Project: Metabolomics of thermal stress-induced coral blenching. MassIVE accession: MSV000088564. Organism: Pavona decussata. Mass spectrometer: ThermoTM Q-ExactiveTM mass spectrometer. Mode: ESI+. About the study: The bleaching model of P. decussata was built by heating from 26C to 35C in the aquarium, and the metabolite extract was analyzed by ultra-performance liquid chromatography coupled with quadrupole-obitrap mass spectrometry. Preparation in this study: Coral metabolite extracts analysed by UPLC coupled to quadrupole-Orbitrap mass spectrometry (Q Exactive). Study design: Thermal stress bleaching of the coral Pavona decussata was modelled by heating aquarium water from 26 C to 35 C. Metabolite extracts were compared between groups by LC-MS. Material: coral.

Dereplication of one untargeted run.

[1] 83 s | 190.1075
strong (>30%): 190.1072 [precursor] 60.0813 [C3H10N+]
medium (5-30%): 131.0342 [C5H7O4+] 90.9482 85.0289 [C4H5O2+] 135.0803 80.0498 [C5H6N+] 108.9583 105.9348 163.9762
ID: Composition C8H16NO4+; not identified further. Estimated probability 0.99.

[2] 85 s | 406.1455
strong (>30%): 148.0604 [C5H10NO4+] 277.1028 [C10H17N2O7+] 130.0499 [C5H8NO3+]
medium (5-30%): 102.0553 [C4H8NO2+] 406.1458 [precursor] 214.0710 [C9H12NO5+] 84.0448 [C4H6NO+] 260.0761 [C10H14NO7+] 65.9558 259.0923 [C10H15N2O6+]
ID: Composition C15H24N3O10+; not identified further. Estimated probability 1.00.

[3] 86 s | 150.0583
strong (>30%): 104.0531 [C4H10NS+] 56.0501 [C3H6N+] 133.0318 [C5H9O2S+]
medium (5-30%): 61.0112 [C2H5S+] 102.0552 [C4H8NO2+] 150.0584 [precursor] 87.0267 [C4H7S+] 105.9349 74.0606 [C3H8NO+] 123.9456
ID: C5H11NO2S, seen as [M+H]+. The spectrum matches Methionine, CSCCC(N)C(=O)O (MSI level 2).

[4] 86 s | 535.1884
strong (>30%): 148.0604 [C5H10NO4+] 277.1030 [C10H17N2O7+] 130.0499 [C5H8NO3+] 406.1457 [C15H24N3O10+]
medium (5-30%): 535.1887 [precursor] 102.0552 [C4H8NO2+] 214.0710 [C9H12NO5+] 259.0924 [C10H15N2O6+] 84.0448 [C4H6NO+] 260.0756
ID: Likely formula C20H30N4O13 ([M+H]+, ion C20H31N4O13+). Estimated probability 1.00.
Candidates for C20H30N4O13 [M+H]+, with the chance of each: NC(CCC(=O)NC(CCC(=O)NC(CCC(=O)NC(CCC(=O)O)C(=O)O)C(=O)O)C(=O)O)C(=O)O (in silico), p=15%; NC(CCC(=O)NC(CCC(=O)NC(CCC(=O)O)C(=O)NC(CCC(=O)O)C(=O)O)C(=O)O)C(=O)O, p=14%; NC(CCC(=O)NC(CCC(=O)O)C(=O)NC(CCC(=O)NC(CCC(=O)O)C(=O)O)C(=O)O)C(=O)O, p=10%; other, p=61%

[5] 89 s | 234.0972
strong (>30%): 186.0761 [C8H12NO4+] 200.0918 234.0972 [precursor]
medium (5-30%): 118.0864 [C5H12NO2+] 168.0656 [C8H10NO3+] 201.0947 187.0801 140.0706 [C7H10NO2+] 152.0706 [C8H10NO2+] 217.0943
ID: Likely formula C9H15NO6 ([M+H]+, ion C9H16NO6+). Estimated probability 0.76.

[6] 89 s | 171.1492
strong (>30%): 171.1492 [precursor] 89.0713 [C3H9N2O+]
medium (5-30%): 72.0449 [C3H6NO+] 83.0860 [C6H11+] 69.0704 [C5H9+]
weak (<5%): 126.9554 55.0549 [C4H7+] 144.9660 111.0805 [C7H11O+] 125.1324
ID: Likely formula C9H18N2O ([M+H]+, ion C9H19N2O+). Estimated probability 0.91.
Candidates for C9H18N2O [M+H]+, with the chance of each: 3-Cyclohexyl-1,1-dimethylurea, CN(C)C(=O)NC1CCCCC1, p=49%; other, p=51%

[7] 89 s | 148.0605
strong (>30%): 88.0397 [C3H6NO2+] 84.0448 [C4H6NO+] 102.0552 [C4H8NO2+] 130.0500 [C5H8NO3+]
medium (5-30%): 148.0604 [precursor] 125.0025 111.0234 84.9600 65.9937 84.0811
ID: Likely formula C5H9NO4 ([M+H]+, ion C5H10NO4+). Estimated probability 0.95.
Candidates for C5H9NO4 [M+H]+, with the chance of each: glutamic acid, NC(CCC(=O)O)C(=O)O, p=46%; N-acetylserine, CC(=O)NC(CO)C(=O)O, p=8%; other, p=46%

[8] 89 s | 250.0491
strong (>30%): 170.0924 [C7H12N3O2+] 250.0491 [precursor]
medium (5-30%): 204.0438 [C6H10N3O3S+] 232.0386 [C7H10N3O4S+] 124.0869 [C6H10N3+]
weak (<5%): 171.0960 109.0763 [C6H9N2+] 126.1025 [C6H12N3+] 153.0657 [C7H9N2O2+] 138.0660
ID: Likely formula C7H11N3O5S ([M+H]+, ion C7H12N3O5S+). Estimated probability 0.99.
Candidates for C7H11N3O5S [M+H]+, with the chance of each: Cn1cnc(CC(NS(=O)(=O)O)C(=O)O)c1 (in silico), p=16%; Cn1cncc1CC(NS(=O)(=O)O)C(=O)O (in silico), p=5%; other, p=79%

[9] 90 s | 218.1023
strong (>30%): 200.0918 [C9H14NO4+] 218.1020 [precursor]
medium (5-30%): 188.0915 [C8H14NO4+] 152.0714 [C8H10NO2+] 182.0812 [C9H12NO3+] 201.0952
weak (<5%): 110.0607 [C6H8NO+] 144.0654 [C6H10NO3+] 90.0553 140.0702
ID: Likely formula C9H15NO5 ([M+H]+, ion C9H16NO5+). Estimated probability 0.71.
Candidates for C9H15NO5 [M+H]+, with the chance of each: COC1=C(NCO)CC(O)(CO)CC1=O (in silico), p=20%; O=C1CCC2(CO)C(O)C(O)C(O)CN12, p=5%; other, p=75%

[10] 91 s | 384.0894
strong (>30%): 241.0312 [C6H13N2O4S2+] 151.9834 384.0894 [precursor] 144.0658 [C6H10NO3+]
medium (5-30%): 122.0273 [C3H8NO2S+] 195.0257 98.0604 [C5H8NO+] 120.0118 [C3H6NO2S+] 153.9990 307.0417 [C10H15N2O5S2+]
ID: Likely formula C12H21N3O7S2 ([M+H]+, ion C12H22N3O7S2+). Estimated probability 0.99.
Candidates for C12H21N3O7S2 [M+H]+, with the chance of each: CNC(CCC(=O)NC(CSSCC(N)C(=O)O)C(=O)O)C(=O)O (in silico), p=16%; other, p=84%

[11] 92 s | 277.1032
strong (>30%): 148.0605 [C5H10NO4+ from *NC(CCC(=O)O)C(=O)O] 130.0499 [C5H8NO3+ from *C(=O)CCC(N)C(=O)O] 84.0448 [C4H6NO+]
medium (5-30%): 102.0553 [C4H8NO2+ from *CCC(N)C(=O)O] 277.1031 [precursor] 127.0326 260.0758 147.0763 [C5H11N2O3+ from *NC(=O)CCC(N)C(=O)O] 214.0715 [C9H12NO5+]
weak (<5%): 144.0654
ID: Level 2: .gamma.-Glutamyl-L-glutamic Acid | C10H16N2O7 | [M+H]+ | NC(CCC(=O)NC(CCC(=O)O)C(=O)O)C(=O)O

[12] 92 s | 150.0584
strong (>30%): 104.0531 [C4H10NS+] 56.0501 [C3H6N+] 133.0318 [C5H9O2S+]
medium (5-30%): 61.0113 [C2H5S+] 102.0553 [C4H8NO2+] 150.0584 [precursor] 87.0267 [C4H7S+] 74.0605 [C3H8NO+]
weak (<5%): 74.0241 [C2H4NO2+] 123.9455
ID: Putatively Methionine (C5H11NO2S, [M+H]+): CSCCC(N)C(=O)O
